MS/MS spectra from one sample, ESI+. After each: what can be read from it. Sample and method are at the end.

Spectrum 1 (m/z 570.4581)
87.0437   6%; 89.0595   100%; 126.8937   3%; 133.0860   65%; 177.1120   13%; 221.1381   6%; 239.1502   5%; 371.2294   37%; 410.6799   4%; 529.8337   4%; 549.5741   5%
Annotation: Ion C29H64NO9+, likely [M+NH4]+ of C29H60O9; structure open. Class: Organooxygen compounds. Estimated probability 0.95. tR 8.8 min.
Peak assignments: 371.2294 C16H35O9+ | 239.1502 C10H23O6+ | 221.1381 C10H21O5+ | 89.0595 C4H9O2+ | 87.0437 C4H7O2+
Chance of each structure for C29H60O9 [M+NH4]+: CCCCCCCCCCCC(C)OCCOCCOCCOCCOCCOCCOCCOCCO (26%) | CCCCCCCCCCCCCOCCOCCOCCOCCOCCOCCOCCOCCO (14%) | CCCCCCCCCCC(CC)OCCOCCOCCOCCOCCOCCOCCOCCO (in silico) (4%) | CCCCCCC(CCCCCC)OCCOCCOCCOCCOCCOCCOCCOCCO (in silico) (3%) | none of these (53%)

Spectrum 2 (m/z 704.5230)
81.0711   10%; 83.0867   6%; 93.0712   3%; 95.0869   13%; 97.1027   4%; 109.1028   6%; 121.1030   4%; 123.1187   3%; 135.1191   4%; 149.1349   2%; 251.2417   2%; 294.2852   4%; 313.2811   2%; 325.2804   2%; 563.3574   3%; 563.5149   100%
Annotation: Composition C38H75NO8P+; not identified further. Class: Glycerophospholipids. Estimated probability 0.91. tR 8.6 min.
Peak assignments: 563.5149 C33H72O4P+

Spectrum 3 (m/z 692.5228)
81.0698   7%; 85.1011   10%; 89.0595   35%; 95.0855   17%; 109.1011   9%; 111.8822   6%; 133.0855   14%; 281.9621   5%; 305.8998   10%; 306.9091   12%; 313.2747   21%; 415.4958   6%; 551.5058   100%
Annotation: [M+H]+ of PE 32:0, C37H74NO8P (rule-based lipid annotation). tR 8.4 min.
Peak assignments: 551.5058 C35H67O4+ | 313.2747 C19H37O3+ | 109.1011 C8H13+ | 95.0855 C7H11+ | 85.1011 C6H13+ | 81.0698 C6H9+

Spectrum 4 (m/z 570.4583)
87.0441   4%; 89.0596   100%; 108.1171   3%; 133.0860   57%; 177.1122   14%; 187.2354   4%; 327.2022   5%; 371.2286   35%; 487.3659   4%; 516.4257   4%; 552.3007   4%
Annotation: Ion C29H64NO9+, likely [M+NH4]+ of C29H60O9; structure open. Class: Organooxygen compounds. Estimated probability 0.95. tR 8.9 min.
Peak assignments: 516.4257 C29H58NO6+ loss of 3 H2O | 371.2286 C16H35O9+ | 327.2022 C14H31O8+ | 89.0596 C4H9O2+
Chance of each structure for C29H60O9 [M+NH4]+: CCCCCCCCCCCC(C)OCCOCCOCCOCCOCCOCCOCCOCCO (26%) | CCCCCCCCCCCCCOCCOCCOCCOCCOCCOCCOCCOCCO (14%) | CCCCCCCCCCC(CC)OCCOCCOCCOCCOCCOCCOCCOCCO (in silico) (4%) | CCCCCCC(CCCCCC)OCCOCCOCCOCCOCCOCCOCCOCCO (in silico) (3%) | none of these (53%)

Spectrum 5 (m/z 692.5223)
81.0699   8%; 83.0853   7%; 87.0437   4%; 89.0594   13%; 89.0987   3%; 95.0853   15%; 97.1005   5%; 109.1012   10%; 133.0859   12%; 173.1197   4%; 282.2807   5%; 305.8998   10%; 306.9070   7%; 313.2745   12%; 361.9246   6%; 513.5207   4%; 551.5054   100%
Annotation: [M+H]+ of PE 32:0, C37H74NO8P (rule-based lipid annotation). tR 8.7 min.
Peak assignments: 551.5054 C35H67O4+ | 513.5207 C33H69O3+ | 313.2745 C19H37O3+ | 109.1012 C8H13+ | 97.1005 C7H13+ | 95.0853 C7H11+ | 83.0853 C6H11+ | 81.0699 C6H9+

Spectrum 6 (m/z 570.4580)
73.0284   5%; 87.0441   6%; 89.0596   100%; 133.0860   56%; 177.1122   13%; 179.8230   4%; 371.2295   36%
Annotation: Ion C29H64NO9+, likely [M+NH4]+ of C29H60O9; structure open. Estimated probability 0.96. tR 8.8 min.
Peak assignments: 371.2295 C16H35O9+ | 89.0596 C4H9O2+ | 87.0441 C4H7O2+ | 73.0284 C3H5O2+
Chance of each structure for C29H60O9 [M+NH4]+: CCCCCCCCCCCC(C)OCCOCCOCCOCCOCCOCCOCCOCCO (26%) | CCCCCCCCCCCCCOCCOCCOCCOCCOCCOCCOCCOCCO (14%) | CCCCCCCCCCC(CC)OCCOCCOCCOCCOCCOCCOCCOCCO (in silico) (4%) | CCCCCCC(CCCCCC)OCCOCCOCCOCCOCCOCCOCCOCCO (in silico) (3%) | none of these (53%)

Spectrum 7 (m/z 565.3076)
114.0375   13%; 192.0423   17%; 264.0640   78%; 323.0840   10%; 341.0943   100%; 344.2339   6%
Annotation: Unknown. tR 8.6 min.

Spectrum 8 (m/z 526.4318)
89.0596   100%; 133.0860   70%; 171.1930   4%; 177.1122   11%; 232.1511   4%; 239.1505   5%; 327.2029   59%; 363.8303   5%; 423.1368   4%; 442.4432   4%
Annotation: Ion C27H60NO8+, likely [M+NH4]+ of C27H56O8; structure open. Class: Organooxygen compounds. Estimated probability 0.98. tR 8.9 min.
Peak assignments: 327.2029 C14H31O8+
Chance of each structure for C27H56O8 [M+NH4]+: CCCCCCCCCCCCCOCCOCCOCCOCCOCCOCCOCCO (19%) | CCCCCCCCCCCC(C)OCCOCCOCCOCCOCCOCCOCCO (in silico) (10%) | none of these (71%)

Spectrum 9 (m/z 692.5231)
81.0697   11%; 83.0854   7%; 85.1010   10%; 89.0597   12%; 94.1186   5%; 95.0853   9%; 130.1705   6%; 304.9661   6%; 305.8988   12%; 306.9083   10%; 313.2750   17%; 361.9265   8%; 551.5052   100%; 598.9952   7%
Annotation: PE 32:0, C37H74NO8P, [M+H]+; phosphatidylethanolamine by its class-specific fragments. tR 8.3 min.
Peak assignments: 551.5052 C35H67O4+ | 313.2750 C19H37O3+ | 95.0853 C7H11+ | 85.1010 C6H13+ | 83.0854 C6H11+ | 81.0697 C6H9+

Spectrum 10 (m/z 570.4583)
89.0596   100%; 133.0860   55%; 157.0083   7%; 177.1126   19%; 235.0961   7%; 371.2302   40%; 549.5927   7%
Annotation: Ion C29H64NO9+, likely [M+NH4]+ of C29H60O9; structure open. Class: Organooxygen compounds. Estimated probability 0.95. tR 8.6 min.
Peak assignments: 89.0596 C4H9O2+
Chance of each structure for C29H60O9 [M+NH4]+: CCCCCCCCCCCC(C)OCCOCCOCCOCCOCCOCCOCCOCCO (26%) | CCCCCCCCCCCCCOCCOCCOCCOCCOCCOCCOCCOCCO (14%) | CCCCCCCCCCC(CC)OCCOCCOCCOCCOCCOCCOCCOCCO (in silico) (4%) | CCCCCCC(CCCCCC)OCCOCCOCCOCCOCCOCCOCCOCCO (in silico) (3%) | none of these (53%)

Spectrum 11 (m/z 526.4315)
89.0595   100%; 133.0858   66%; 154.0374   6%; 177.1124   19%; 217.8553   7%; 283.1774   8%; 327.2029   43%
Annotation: Ion C27H60NO8+, likely [M+NH4]+ of C27H56O8; structure open. Class: Organooxygen compounds. Estimated probability 0.98. tR 8.7 min.
Peak assignments: 327.2029 C14H31O8+
Chance of each structure for C27H56O8 [M+NH4]+: CCCCCCCCCCCCCOCCOCCOCCOCCOCCOCCOCCO (19%) | CCCCCCCCCCCC(C)OCCOCCOCCOCCOCCOCCOCCO (in silico) (10%) | none of these (71%)

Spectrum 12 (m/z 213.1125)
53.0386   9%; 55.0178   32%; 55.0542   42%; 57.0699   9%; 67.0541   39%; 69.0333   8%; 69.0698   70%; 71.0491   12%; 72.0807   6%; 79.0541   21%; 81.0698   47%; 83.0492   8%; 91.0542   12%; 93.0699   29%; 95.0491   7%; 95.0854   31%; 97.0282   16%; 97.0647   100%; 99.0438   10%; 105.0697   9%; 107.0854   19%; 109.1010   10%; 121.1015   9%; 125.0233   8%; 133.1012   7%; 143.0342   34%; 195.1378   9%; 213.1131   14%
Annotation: Composition C11H17O4+; not identified further. Estimated probability 1.00. tR 8.3 min.
Peak assignments: 213.1131 C11H17O4+ (precursor) | 143.0342 C6H7O4+ loss of C5H10 | 125.0233 C6H5O3+ loss of C5H12O | 121.1015 C9H13+ loss of C2H4O4 | 109.1010 C8H13+ | 107.0854 C8H11+ | 105.0697 C8H9+ | 99.0438 C5H7O2+ | 97.0647 C6H9O+ | 97.0282 C5H5O2+ | 95.0854 C7H11+ | 95.0491 C6H7O+ | 93.0699 C7H9+ | 91.0542 C7H7+ | 83.0492 C5H7O+ | 81.0698 C6H9+ | 79.0541 C6H7+ | 71.0491 C4H7O+ | 69.0698 C5H9+ | 69.0333 C4H5O+ | 67.0541 C5H7+ | 57.0699 C4H9+ | 55.0542 C4H7+ | 55.0178 C3H3O+ | 53.0386 C4H5+

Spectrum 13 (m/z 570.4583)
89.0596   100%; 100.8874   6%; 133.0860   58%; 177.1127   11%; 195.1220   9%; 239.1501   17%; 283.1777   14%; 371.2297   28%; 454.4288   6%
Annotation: Ion C29H64NO9+, likely [M+NH4]+ of C29H60O9; structure open. Class: Organooxygen compounds. Estimated probability 0.94. tR 9.0 min.
Peak assignments: 283.1777 C15H25NO4+• | 239.1501 C10H23O6+ | 195.1220 C8H19O5+ | 89.0596 C4H9O2+
Chance of each structure for C29H60O9 [M+NH4]+: CCCCCCCCCCCC(C)OCCOCCOCCOCCOCCOCCOCCOCCO (26%) | CCCCCCCCCCCCCOCCOCCOCCOCCOCCOCCOCCOCCO (14%) | CCCCCCCCCCC(CC)OCCOCCOCCOCCOCCOCCOCCOCCO (in silico) (4%) | CCCCCCC(CCCCCC)OCCOCCOCCOCCOCCOCCOCCOCCO (in silico) (3%) | none of these (53%)

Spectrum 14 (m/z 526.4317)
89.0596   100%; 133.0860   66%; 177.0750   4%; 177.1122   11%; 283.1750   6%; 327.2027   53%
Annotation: Ion C27H60NO8+, likely [M+NH4]+ of C27H56O8; structure open. Class: Organooxygen compounds. Estimated probability 0.99. tR 8.8 min.
Peak assignments: 327.2027 C14H31O8+ | 283.1750 C12H27O7+
Chance of each structure for C27H56O8 [M+NH4]+: CCCCCCCCCCCCCOCCOCCOCCOCCOCCOCCOCCO (19%) | CCCCCCCCCCCC(C)OCCOCCOCCOCCOCCOCCOCCO (in silico) (10%) | none of these (71%)

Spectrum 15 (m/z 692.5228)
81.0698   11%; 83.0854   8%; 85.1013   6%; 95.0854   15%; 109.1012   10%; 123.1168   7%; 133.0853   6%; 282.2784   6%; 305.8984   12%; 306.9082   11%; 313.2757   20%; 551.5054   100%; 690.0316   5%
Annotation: Lipid: PE 32:0 (C37H74NO8P, [M+H]+). tR 8.5 min.
Peak assignments: 551.5054 C35H67O4+ | 313.2757 C22H35N+• | 282.2784 C18H36NO+ | 123.1168 C9H15+ | 109.1012 C8H13+ | 95.0854 C7H11+ | 85.1013 C6H13+ | 83.0854 C6H11+ | 81.0698 C6H9+

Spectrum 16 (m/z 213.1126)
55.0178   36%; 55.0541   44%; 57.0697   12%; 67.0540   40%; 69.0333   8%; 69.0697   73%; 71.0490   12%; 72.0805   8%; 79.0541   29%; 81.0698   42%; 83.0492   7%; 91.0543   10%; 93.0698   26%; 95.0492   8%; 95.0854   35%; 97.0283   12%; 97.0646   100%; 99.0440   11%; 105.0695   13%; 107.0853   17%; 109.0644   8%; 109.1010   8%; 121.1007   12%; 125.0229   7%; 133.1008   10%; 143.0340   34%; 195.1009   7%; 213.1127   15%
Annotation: Composition C11H17O4+; not identified further. Estimated probability 1.00. tR 8.4 min.
Peak assignments: 213.1127 C11H17O4+ (precursor) | 195.1009 C11H15O3+ loss of H2O | 143.0340 C6H7O4+ loss of C5H10 | 125.0229 C6H5O3+ loss of C5H12O | 121.1007 C9H13+ loss of C2H4O4 | 109.1010 C8H13+ | 109.0644 C7H9O+ | 107.0853 C8H11+ | 105.0695 C8H9+ | 99.0440 C5H7O2+ | 97.0646 C6H9O+ | 97.0283 C5H5O2+ | 95.0854 C7H11+ | 95.0492 C6H7O+ | 93.0698 C7H9+ | 91.0543 C7H7+ | 83.0492 C5H7O+ | 81.0698 C6H9+ | 79.0541 C6H7+ | 71.0490 C4H7O+ | 69.0697 C5H9+ | 69.0333 C4H5O+ | 67.0540 C5H7+ | 57.0697 C4H9+ | 55.0541 C4H7+ | 55.0178 C3H3O+

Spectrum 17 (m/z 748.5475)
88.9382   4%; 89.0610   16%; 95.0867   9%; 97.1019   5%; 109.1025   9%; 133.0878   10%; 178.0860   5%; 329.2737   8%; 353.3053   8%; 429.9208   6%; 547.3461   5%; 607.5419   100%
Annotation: No confident match or formula. tR 8.7 min.

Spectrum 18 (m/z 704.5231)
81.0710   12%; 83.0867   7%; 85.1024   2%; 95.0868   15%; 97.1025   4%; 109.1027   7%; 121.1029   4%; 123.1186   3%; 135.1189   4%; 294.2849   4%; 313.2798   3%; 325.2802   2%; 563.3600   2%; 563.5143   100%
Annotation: Composition C38H75NO8P+; not identified further. Class: Glycerophospholipids. Estimated probability 0.91. tR 8.4 min.
Peak assignments: 563.5143 C33H72O4P+

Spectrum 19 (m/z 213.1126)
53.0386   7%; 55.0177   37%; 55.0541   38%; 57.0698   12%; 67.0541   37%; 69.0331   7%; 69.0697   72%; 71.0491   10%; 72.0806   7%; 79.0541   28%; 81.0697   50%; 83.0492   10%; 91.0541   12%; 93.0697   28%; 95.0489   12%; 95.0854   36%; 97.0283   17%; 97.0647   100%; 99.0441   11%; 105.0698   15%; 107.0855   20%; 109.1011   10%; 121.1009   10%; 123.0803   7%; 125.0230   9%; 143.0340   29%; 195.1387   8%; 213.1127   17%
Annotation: Composition C11H17O4+; not identified further. Estimated probability 1.00. tR 8.4 min.
Peak assignments: 213.1127 C11H17O4+ (precursor) | 143.0340 C6H7O4+ loss of C5H10 | 125.0230 C6H5O3+ loss of C5H12O | 123.0803 C8H11O+ loss of C3H6O3 | 121.1009 C9H13+ loss of C2H4O4 | 109.1011 C8H13+ | 107.0855 C8H11+ | 105.0698 C8H9+ | 99.0441 C5H7O2+ | 97.0647 C6H9O+ | 97.0283 C5H5O2+ | 95.0854 C7H11+ | 95.0489 C6H7O+ | 93.0697 C7H9+ | 91.0541 C7H7+ | 83.0492 C5H7O+ | 81.0697 C6H9+ | 79.0541 C6H7+ | 71.0491 C4H7O+ | 69.0697 C5H9+ | 69.0331 C4H5O+ | 67.0541 C5H7+ | 57.0698 C4H9+ | 55.0541 C4H7+ | 55.0177 C3H3O+ | 53.0386 C4H5+

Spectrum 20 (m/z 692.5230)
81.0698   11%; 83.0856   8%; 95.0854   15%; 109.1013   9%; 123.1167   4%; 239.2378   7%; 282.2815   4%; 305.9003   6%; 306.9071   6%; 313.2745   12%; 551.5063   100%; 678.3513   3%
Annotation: [M+H]+ of PE 32:0, C37H74NO8P (rule-based lipid annotation). tR 8.9 min.
Peak assignments: 551.5063 C35H67O4+ | 313.2745 C19H37O3+ | 239.2378 C16H31O+ | 123.1167 C9H15+ | 109.1013 C8H13+ | 95.0854 C7H11+ | 83.0856 C6H11+ | 81.0698 C6H9+

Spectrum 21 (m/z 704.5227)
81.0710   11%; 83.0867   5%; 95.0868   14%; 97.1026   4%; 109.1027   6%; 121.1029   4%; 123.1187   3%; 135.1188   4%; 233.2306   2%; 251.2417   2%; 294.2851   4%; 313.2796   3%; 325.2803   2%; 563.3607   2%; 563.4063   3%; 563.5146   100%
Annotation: Composition C38H75NO8P+; not identified further. Estimated probability 0.91. tR 8.5 min.
Peak assignments: 563.5146 C33H72O4P+

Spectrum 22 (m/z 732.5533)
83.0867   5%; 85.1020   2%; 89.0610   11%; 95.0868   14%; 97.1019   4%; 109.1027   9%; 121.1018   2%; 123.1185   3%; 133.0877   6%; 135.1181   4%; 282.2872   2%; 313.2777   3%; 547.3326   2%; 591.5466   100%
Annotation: Not annotated. tR 8.9 min.

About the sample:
MS platform: Orbitrap ID-X
Method: Orbitrap ID-X LC-MS/MS
Run type: blank
Title: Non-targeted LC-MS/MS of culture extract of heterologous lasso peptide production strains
